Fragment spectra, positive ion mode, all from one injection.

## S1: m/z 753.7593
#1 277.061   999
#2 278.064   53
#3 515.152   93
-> Not annotated. Eluted at 9.7 min. Collision energy 50.

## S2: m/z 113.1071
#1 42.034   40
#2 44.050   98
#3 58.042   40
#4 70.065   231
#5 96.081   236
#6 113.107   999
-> The ion is C6H13N2+. Confidence 1.00. Eluted at 9.7 min. Collision energy 50.
Possible structures for C6H12N2 [M+H]+ (probability): 2,4,5-trimethyl-2,3-dihydro-1H-imidazole, CC1=C(C)NC(C)N1: 6%; 5,6-dimethyl-1,2,3,6-tetrahydropyrazine, CC1=NCCNC1C: 6%; 1,2,3,6,7,8-hexahydro-1,4-diazocine, C1=NCCNCCC1: 6%; 1-[(2R)-pyrrolidin-2-yl]ethanimine, CC(=N)C1CCCN1: 3%; other: 79%
Assigned peaks: 113.107 C6H13N2+ precursor; 96.081 C6H10N+; 70.065 C4H8N+; 44.050 C2H6N+; 42.034 C2H4N+

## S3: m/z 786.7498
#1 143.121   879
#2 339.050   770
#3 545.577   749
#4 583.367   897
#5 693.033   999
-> No annotation. Eluted at 9.7 min. Collision energy 50.

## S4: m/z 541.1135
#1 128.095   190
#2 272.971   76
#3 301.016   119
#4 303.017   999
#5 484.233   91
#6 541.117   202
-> Not annotated. Eluted at 9.7 min. Collision energy 50.

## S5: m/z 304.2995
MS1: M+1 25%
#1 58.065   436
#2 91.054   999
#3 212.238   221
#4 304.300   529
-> Benzododecinium, CCCCCCCCCCCC[N+](C)(C)Cc1ccccc1 or a close isomer (C21H38N, [M]+). Confidence 0.97. Eluted at 9.7 min. Collision energy 50.
Possible structures for C21H38N [M]+ (probability): Benzododecinium, CCCCCCCCCCCC[N+](C)(C)Cc1ccccc1: 97%; other: 3%
Assigned peaks: 304.300 C21H38N+ precursor; 212.238 C14H30N+; 91.054 C7H7+; 58.065 C3H8N+

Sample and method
Species: Homo sapiens (uninfected)
MS platform: Thermo Orbitrap Exploris 240
Sample: health: uninfected; material: red blood cells; dose: 41 µM; time: 8 h; chromatography: HILIC; Atlantis Premier BEH Z-HILIC (100 x 2.1mm, 1.7um)
Study: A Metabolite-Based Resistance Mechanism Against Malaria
